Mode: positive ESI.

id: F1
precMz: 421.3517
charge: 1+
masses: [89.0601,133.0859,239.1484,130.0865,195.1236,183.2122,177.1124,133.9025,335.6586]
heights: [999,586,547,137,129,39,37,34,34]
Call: Likely formula C23H48O6 ([M+H]+, ion C23H49O6+). (p = 0.98). tR 1041 s.
Peaks: 195.1236 C8H19O5+ | 239.1484 C10H23O6+
Chance of each structure for C23H48O6 [M+H]+: 2-[2-[2-[2-(2-tridecoxyethoxy)ethoxy]ethoxy]ethoxy]ethanol, CCCCCCCCCCCCCOCCOCCOCCOCCOCCO, p=16% | CCCCCCCCCCCC(C)OCCOCCOCCOCCOCCO (in silico), p=8% | other, p=76%

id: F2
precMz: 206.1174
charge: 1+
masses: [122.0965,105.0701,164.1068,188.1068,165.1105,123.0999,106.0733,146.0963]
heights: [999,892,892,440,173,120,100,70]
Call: Likely formula C12H15NO2 ([M+H]+, ion C12H16NO2+). (p = 0.99). tR 1042 s.
Peaks: 105.0701 C8H9+ | 122.0965 C8H12N+ loss of C4H4O2 | 146.0963 C10H12N+ loss of C2H4O2 | 164.1068 C10H14NO+ loss of C2H2O | 188.1068 C12H14NO+ loss of H2O

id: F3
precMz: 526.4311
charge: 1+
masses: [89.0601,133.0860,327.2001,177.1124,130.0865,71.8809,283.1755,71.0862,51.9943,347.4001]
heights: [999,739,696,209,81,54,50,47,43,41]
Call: Likely formula C27H56O8 ([M+NH4]+, ion C27H60NO8+). (p = 0.97). tR 1044 s.
Peaks: 71.0862 C5H11+ | 283.1755 C12H27O7+ | 327.2001 C14H31O8+
Chance of each structure for C27H56O8 [M+NH4]+: CCCCCCCCCCCCCOCCOCCOCCOCCOCCOCCOCCO, p=19% | CCCCCCCCCCCC(C)OCCOCCOCCOCCOCCOCCOCCO (in silico), p=10% | other, p=71%

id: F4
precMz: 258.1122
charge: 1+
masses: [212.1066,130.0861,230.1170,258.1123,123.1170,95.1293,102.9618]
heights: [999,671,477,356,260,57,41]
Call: The ion is C15H16NO3+. (p = 1.00). tR 1044 s.
Peaks: 212.1066 C14H14NO+ loss of CH2O2 | 230.1170 C14H16NO2+ loss of CO | 258.1123 precursor
Chance of each structure for C15H15NO3 [M+H]+: CC1(C)CCn2cc(C(=O)C(=O)O)c3cccc1c32, p=4% | tolmetin, Cc1ccc(C(=O)c2ccc(CC(=O)O)n2C)cc1, p=4% | CC1(C)CCc2cccc3c(C(=O)C(=O)O)cn1c23, p=4% | other, p=88%

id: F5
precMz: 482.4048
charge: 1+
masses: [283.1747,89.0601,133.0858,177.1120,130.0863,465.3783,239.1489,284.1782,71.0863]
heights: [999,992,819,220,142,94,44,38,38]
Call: Likely formula C25H52O7 ([M+NH4]+, ion C25H56NO7+). Likely class: Organooxygen compounds. (p = 0.92). tR 1044 s.
Peaks: 239.1489 C10H23O6+ | 283.1747 C12H27O7+ | 465.3783 C25H53O7+ loss of NH3
Chance of each structure for C25H52O7 [M+NH4]+: CCCCCCCCCCCCCOCCOCCOCCOCCOCCOCCO, p=28% | CCCCCCCCCCCC(C)OCCOCCOCCOCCOCCOCCO (in silico), p=6% | other, p=66%

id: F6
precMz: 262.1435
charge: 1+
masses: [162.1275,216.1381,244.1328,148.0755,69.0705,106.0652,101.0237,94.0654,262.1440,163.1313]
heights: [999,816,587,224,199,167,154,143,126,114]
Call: Likely formula C15H19NO3 ([M+H]+, ion C15H20NO3+). (p = 0.98). tR 1045 s.
Peaks: 69.0705 C5H9+ | 94.0654 C6H8N+ | 101.0237 C4H5O3+ | 106.0652 C7H8N+ | 148.0755 C9H10NO+ | 162.1275 C11H16N+ | 216.1381 C14H18NO+ loss of CH2O2 | 244.1328 C15H18NO2+ loss of H2O | 262.1440 precursor
Chance of each structure for C15H19NO3 [M+H]+: 4-(4-cyclopentylanilino)-4-oxobutanoic acid, O=C(O)CCC(=O)Nc1ccc(C2CCCC2)cc1, p=30% | other, p=70%

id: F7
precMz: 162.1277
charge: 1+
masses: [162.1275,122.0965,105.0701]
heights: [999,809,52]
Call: The ion is C11H16N+. (p = 0.99). tR 1045 s.
Peaks: 105.0701 C8H9+ loss of C3H7N | 122.0965 C8H12N+ loss of C3H4 | 162.1275 precursor

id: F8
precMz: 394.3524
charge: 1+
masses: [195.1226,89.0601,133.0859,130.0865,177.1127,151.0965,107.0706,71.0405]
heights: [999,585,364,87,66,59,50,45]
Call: Likely formula C21H44O5 ([M+NH4]+, ion C21H48NO5+). (p = 0.98). tR 1047 s.
Peaks: 107.0706 C4H11O3+ | 151.0965 C6H15O4+ | 195.1226 C8H19O5+
Chance of each structure for C21H44O5 [M+NH4]+: 2-[2-[2-(2-tridecoxyethoxy)ethoxy]ethoxy]ethanol, CCCCCCCCCCCCCOCCOCCOCCOCCO, p=13% | 2-[2-[2-(2-tridecan-7-yloxyethoxy)ethoxy]ethoxy]ethanol, CCCCCCC(CCCCCC)OCCOCCOCCOCCO, p=6% | CCCCCCCCCCCC(C)OCCOCCOCCOCCO (in silico), p=4% | other, p=77%

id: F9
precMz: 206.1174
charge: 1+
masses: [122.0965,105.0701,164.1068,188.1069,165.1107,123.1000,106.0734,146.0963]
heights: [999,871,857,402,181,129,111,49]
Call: Likely formula C12H15NO2 ([M+H]+, ion C12H16NO2+). (p = 0.99). tR 1053 s.
Peaks: 105.0701 C8H9+ | 122.0965 C8H12N+ loss of C4H4O2 | 146.0963 C10H12N+ loss of C2H4O2 | 164.1068 C10H14NO+ loss of C2H2O | 188.1069 C12H14NO+ loss of H2O

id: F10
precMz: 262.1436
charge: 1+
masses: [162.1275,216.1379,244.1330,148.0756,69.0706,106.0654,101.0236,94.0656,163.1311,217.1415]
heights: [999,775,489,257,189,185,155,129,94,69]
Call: Likely formula C15H19NO3 ([M+H]+, ion C15H20NO3+). (p = 0.98). tR 1056 s.
Peaks: 69.0706 C5H9+ | 94.0656 C6H8N+ | 101.0236 C4H5O3+ | 106.0654 C7H8N+ | 148.0756 C9H10NO+ | 162.1275 C11H16N+ | 216.1379 C14H18NO+ loss of CH2O2 | 244.1330 C15H18NO2+ loss of H2O
Chance of each structure for C15H19NO3 [M+H]+: 4-(4-cyclopentylanilino)-4-oxobutanoic acid, O=C(O)CCC(=O)Nc1ccc(C2CCCC2)cc1, p=30% | other, p=70%

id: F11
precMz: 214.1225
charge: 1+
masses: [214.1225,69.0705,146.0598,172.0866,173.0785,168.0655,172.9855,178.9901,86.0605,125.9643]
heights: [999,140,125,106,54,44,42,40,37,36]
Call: The ion is C14H16NO+. (p = 1.00). tR 1060 s.
Peaks: 69.0705 C5H9+ | 86.0605 C4H8NO+ | 146.0598 C9H8NO+ loss of C5H8 | 214.1225 precursor

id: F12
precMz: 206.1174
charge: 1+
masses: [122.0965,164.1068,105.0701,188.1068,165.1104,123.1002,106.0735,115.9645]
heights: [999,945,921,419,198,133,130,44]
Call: Likely formula C12H15NO2 ([M+H]+, ion C12H16NO2+). (p = 0.99). tR 1063 s.
Peaks: 105.0701 C8H9+ | 122.0965 C8H12N+ loss of C4H4O2 | 164.1068 C10H14NO+ loss of C2H2O | 188.1068 C12H14NO+ loss of H2O

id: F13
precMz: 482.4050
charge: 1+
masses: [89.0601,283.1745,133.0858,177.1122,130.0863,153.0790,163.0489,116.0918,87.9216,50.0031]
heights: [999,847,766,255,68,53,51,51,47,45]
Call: Likely formula C25H52O7 ([M+NH4]+, ion C25H56NO7+). (p = 0.92). tR 1065 s.
Peaks: 283.1745 C12H27O7+
Chance of each structure for C25H52O7 [M+NH4]+: CCCCCCCCCCCCCOCCOCCOCCOCCOCCOCCO, p=28% | CCCCCCCCCCCC(C)OCCOCCOCCOCCOCCOCCO (in silico), p=6% | other, p=66%

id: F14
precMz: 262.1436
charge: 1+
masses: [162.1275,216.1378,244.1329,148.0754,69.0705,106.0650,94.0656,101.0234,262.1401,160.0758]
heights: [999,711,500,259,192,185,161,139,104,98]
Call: Likely formula C15H19NO3 ([M+H]+, ion C15H20NO3+). (p = 0.98). tR 1066 s.
Peaks: 69.0705 C5H9+ | 94.0656 C6H8N+ | 101.0234 C4H5O3+ | 106.0650 C7H8N+ | 148.0754 C9H10NO+ | 160.0758 C10H10NO+ | 162.1275 C11H16N+ | 216.1378 C14H18NO+ loss of CH2O2 | 244.1329 C15H18NO2+ loss of H2O
Chance of each structure for C15H19NO3 [M+H]+: 4-(4-cyclopentylanilino)-4-oxobutanoic acid, O=C(O)CCC(=O)Nc1ccc(C2CCCC2)cc1, p=30% | other, p=70%

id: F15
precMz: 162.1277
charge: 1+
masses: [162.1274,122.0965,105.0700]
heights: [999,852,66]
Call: The ion is C11H16N+. (p = 0.99). tR 1067 s.
Peaks: 105.0700 C8H9+ loss of C3H7N | 122.0965 C8H12N+ loss of C3H4 | 162.1274 precursor

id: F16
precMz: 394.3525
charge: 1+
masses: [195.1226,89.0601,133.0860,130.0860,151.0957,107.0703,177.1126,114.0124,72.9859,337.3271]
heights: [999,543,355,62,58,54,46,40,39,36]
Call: Likely formula C21H44O5 ([M+NH4]+, ion C21H48NO5+). (p = 0.97). tR 1068 s.
Peaks: 107.0703 C4H11O3+ | 151.0957 C6H15O4+ | 195.1226 C8H19O5+
Chance of each structure for C21H44O5 [M+NH4]+: 2-[2-[2-(2-tridecoxyethoxy)ethoxy]ethoxy]ethanol, CCCCCCCCCCCCCOCCOCCOCCOCCO, p=13% | 2-[2-[2-(2-tridecan-7-yloxyethoxy)ethoxy]ethoxy]ethanol, CCCCCCC(CCCCCC)OCCOCCOCCOCCO, p=6% | CCCCCCCCCCCC(C)OCCOCCOCCOCCO (in silico), p=4% | other, p=77%

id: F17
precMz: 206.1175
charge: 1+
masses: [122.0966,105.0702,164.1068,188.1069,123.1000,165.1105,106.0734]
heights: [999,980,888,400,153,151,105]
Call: Likely formula C12H15NO2 ([M+H]+, ion C12H16NO2+). (p = 0.99). tR 1074 s.
Peaks: 105.0702 C8H9+ | 122.0966 C8H12N+ loss of C4H4O2 | 164.1068 C10H14NO+ loss of C2H2O | 188.1069 C12H14NO+ loss of H2O

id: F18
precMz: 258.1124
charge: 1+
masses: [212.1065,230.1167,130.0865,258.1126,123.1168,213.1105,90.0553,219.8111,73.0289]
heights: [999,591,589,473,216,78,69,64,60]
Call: The ion is C15H16NO3+. (p = 1.00). tR 1075 s.
Peaks: 73.0289 C3H5O2+ | 90.0553 C3H8NO2+ | 212.1065 C14H14NO+ loss of CH2O2 | 230.1167 C14H16NO2+ loss of CO | 258.1126 precursor
Chance of each structure for C15H15NO3 [M+H]+: CC1(C)CCn2cc(C(=O)C(=O)O)c3cccc1c32, p=4% | tolmetin, Cc1ccc(C(=O)c2ccc(CC(=O)O)n2C)cc1, p=4% | CC1(C)CCc2cccc3c(C(=O)C(=O)O)cn1c23, p=4% | other, p=88%

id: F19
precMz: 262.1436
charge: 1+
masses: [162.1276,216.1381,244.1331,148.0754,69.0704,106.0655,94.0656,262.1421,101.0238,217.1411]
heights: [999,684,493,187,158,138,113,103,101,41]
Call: Likely formula C15H19NO3 ([M+H]+, ion C15H20NO3+). (p = 0.98). tR 1076 s.
Peaks: 69.0704 C5H9+ | 94.0656 C6H8N+ | 101.0238 C4H5O3+ | 106.0655 C7H8N+ | 148.0754 C9H10NO+ | 162.1276 C11H16N+ | 216.1381 C14H18NO+ loss of CH2O2 | 244.1331 C15H18NO2+ loss of H2O | 262.1421 precursor
Chance of each structure for C15H19NO3 [M+H]+: 4-(4-cyclopentylanilino)-4-oxobutanoic acid, O=C(O)CCC(=O)Nc1ccc(C2CCCC2)cc1, p=30% | other, p=70%

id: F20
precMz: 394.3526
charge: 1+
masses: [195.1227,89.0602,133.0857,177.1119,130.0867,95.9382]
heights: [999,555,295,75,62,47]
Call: Likely formula C21H44O5 ([M+NH4]+, ion C21H48NO5+). Likely class: Organooxygen compounds. (p = 0.97). tR 1079 s.
Peaks: 195.1227 C8H19O5+
Chance of each structure for C21H44O5 [M+NH4]+: 2-[2-[2-(2-tridecoxyethoxy)ethoxy]ethoxy]ethanol, CCCCCCCCCCCCCOCCOCCOCCOCCO, p=13% | 2-[2-[2-(2-tridecan-7-yloxyethoxy)ethoxy]ethoxy]ethanol, CCCCCCC(CCCCCC)OCCOCCOCCOCCO, p=6% | CCCCCCCCCCCC(C)OCCOCCOCCOCCO (in silico), p=4% | other, p=77%

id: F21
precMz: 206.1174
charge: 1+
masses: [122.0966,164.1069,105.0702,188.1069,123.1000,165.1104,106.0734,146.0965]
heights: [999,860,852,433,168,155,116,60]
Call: Likely formula C12H15NO2 ([M+H]+, ion C12H16NO2+). (p = 0.99). tR 1084 s.
Peaks: 105.0702 C8H9+ | 122.0966 C8H12N+ loss of C4H4O2 | 146.0965 C10H12N+ loss of C2H4O2 | 164.1069 C10H14NO+ loss of C2H2O | 188.1069 C12H14NO+ loss of H2O

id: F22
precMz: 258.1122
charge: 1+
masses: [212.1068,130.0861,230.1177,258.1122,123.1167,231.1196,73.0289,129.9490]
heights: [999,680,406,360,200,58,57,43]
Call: The ion is C15H16NO3+. (p = 1.00). tR 1086 s.
Peaks: 73.0289 C3H5O2+ | 212.1068 C14H14NO+ loss of CH2O2 | 230.1177 C14H16NO2+ loss of CO | 258.1122 precursor
Chance of each structure for C15H15NO3 [M+H]+: CC1(C)CCn2cc(C(=O)C(=O)O)c3cccc1c32, p=4% | tolmetin, Cc1ccc(C(=O)c2ccc(CC(=O)O)n2C)cc1, p=4% | CC1(C)CCc2cccc3c(C(=O)C(=O)O)cn1c23, p=4% | other, p=88%

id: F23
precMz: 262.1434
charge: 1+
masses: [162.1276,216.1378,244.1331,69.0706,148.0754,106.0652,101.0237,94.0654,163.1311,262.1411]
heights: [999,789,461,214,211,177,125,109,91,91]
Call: Likely formula C15H19NO3 ([M+H]+, ion C15H20NO3+). Likely class: Benzene and substituted derivatives. (p = 0.98). tR 1087 s.
Peaks: 69.0706 C5H9+ | 94.0654 C6H8N+ | 101.0237 C4H5O3+ | 106.0652 C7H8N+ | 148.0754 C9H10NO+ | 162.1276 C11H16N+ | 216.1378 C14H18NO+ loss of CH2O2 | 244.1331 C15H18NO2+ loss of H2O | 262.1411 precursor
Chance of each structure for C15H19NO3 [M+H]+: 4-(4-cyclopentylanilino)-4-oxobutanoic acid, O=C(O)CCC(=O)Nc1ccc(C2CCCC2)cc1, p=30% | other, p=70%

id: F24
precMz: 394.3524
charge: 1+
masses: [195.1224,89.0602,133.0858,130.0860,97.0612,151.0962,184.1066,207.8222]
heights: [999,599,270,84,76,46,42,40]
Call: Likely formula C21H44O5 ([M+NH4]+, ion C21H48NO5+). (p = 0.96). tR 1089 s.
Peaks: 151.0962 C6H15O4+ | 195.1224 C8H19O5+
Chance of each structure for C21H44O5 [M+NH4]+: 2-[2-[2-(2-tridecoxyethoxy)ethoxy]ethoxy]ethanol, CCCCCCCCCCCCCOCCOCCOCCOCCO, p=13% | 2-[2-[2-(2-tridecan-7-yloxyethoxy)ethoxy]ethoxy]ethanol, CCCCCCC(CCCCCC)OCCOCCOCCOCCO, p=6% | CCCCCCCCCCCC(C)OCCOCCOCCOCCO (in silico), p=4% | other, p=77%

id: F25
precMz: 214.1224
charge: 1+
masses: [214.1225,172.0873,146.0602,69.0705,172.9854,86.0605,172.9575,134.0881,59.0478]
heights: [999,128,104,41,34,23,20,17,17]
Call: The ion is C14H16NO+. (p = 1.00). tR 1093 s.
Peaks: 69.0705 C5H9+ | 86.0605 C4H8NO+ | 146.0602 C9H8NO+ loss of C5H8 | 172.0873 C12H12O+• | 214.1225 precursor

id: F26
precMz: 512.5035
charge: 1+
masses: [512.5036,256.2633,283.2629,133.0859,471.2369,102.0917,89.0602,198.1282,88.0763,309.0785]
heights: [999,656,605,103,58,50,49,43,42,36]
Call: The ion is C32H66NO3+. (p = 0.99). tR 1094 s.
Peaks: 88.0763 C4H10NO+ | 102.0917 C5H12NO+ | 256.2633 C16H34NO+ | 283.2629 C18H35O2+ | 512.5036 precursor

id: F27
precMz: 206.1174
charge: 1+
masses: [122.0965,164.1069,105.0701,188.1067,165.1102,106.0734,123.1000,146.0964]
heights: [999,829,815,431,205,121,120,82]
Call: Likely formula C12H15NO2 ([M+H]+, ion C12H16NO2+). (p = 0.99). tR 1095 s.
Peaks: 105.0701 C8H9+ | 122.0965 C8H12N+ loss of C4H4O2 | 146.0964 C10H12N+ loss of C2H4O2 | 164.1069 C10H14NO+ loss of C2H2O | 188.1067 C12H14NO+ loss of H2O

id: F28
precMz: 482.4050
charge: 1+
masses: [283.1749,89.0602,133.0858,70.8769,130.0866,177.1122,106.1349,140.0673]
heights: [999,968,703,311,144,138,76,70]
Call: Likely formula C25H52O7 ([M+NH4]+, ion C25H56NO7+). (p = 0.91). tR 1097 s.
Peaks: 283.1749 C12H27O7+
Chance of each structure for C25H52O7 [M+NH4]+: CCCCCCCCCCCCCOCCOCCOCCOCCOCCOCCO, p=28% | CCCCCCCCCCCC(C)OCCOCCOCCOCCOCCOCCO (in silico), p=6% | other, p=66%

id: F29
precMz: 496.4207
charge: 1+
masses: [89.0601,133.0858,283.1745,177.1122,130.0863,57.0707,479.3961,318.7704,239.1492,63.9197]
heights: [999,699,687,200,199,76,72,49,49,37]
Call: Likely formula C26H54O7 ([M+NH4]+, ion C26H58NO7+). Likely class: Organooxygen compounds. (p = 0.90). tR 1097 s.
Peaks: 57.0707 C4H9+ | 239.1492 C10H23O6+ | 283.1745 C12H27O7+ | 479.3961 C26H55O7+ loss of NH3
Chance of each structure for C26H54O7 [M+NH4]+: 3,6,9,12,15,18-Hexaoxadotriacontan-1-ol, CCCCCCCCCCCCCCOCCOCCOCCOCCOCCOCCO, p=30% | CCCCCCCCCCCCC(C)OCCOCCOCCOCCOCCOCCO (in silico), p=7% | other, p=63%

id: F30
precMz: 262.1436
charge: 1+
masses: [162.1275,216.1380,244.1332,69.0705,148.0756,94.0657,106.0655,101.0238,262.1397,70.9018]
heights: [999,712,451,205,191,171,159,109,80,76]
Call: Likely formula C15H19NO3 ([M+H]+, ion C15H20NO3+). Likely class: Benzene and substituted derivatives. (p = 0.98). tR 1098 s.
Peaks: 69.0705 C5H9+ | 94.0657 C6H8N+ | 101.0238 C4H5O3+ | 106.0655 C7H8N+ | 148.0756 C9H10NO+ | 162.1275 C11H16N+ | 216.1380 C14H18NO+ loss of CH2O2 | 244.1332 C15H18NO2+ loss of H2O
Chance of each structure for C15H19NO3 [M+H]+: 4-(4-cyclopentylanilino)-4-oxobutanoic acid, O=C(O)CCC(=O)Nc1ccc(C2CCCC2)cc1, p=30% | other, p=70%

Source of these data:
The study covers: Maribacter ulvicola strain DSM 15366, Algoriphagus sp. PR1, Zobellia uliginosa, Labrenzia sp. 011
Run details: medium: marine broth; extract: SPE with methanol steps (20, 50, 100%)
Study: SPE extracts of four marine bacteria cultured in marine broth
Keywords: Marine bacteria
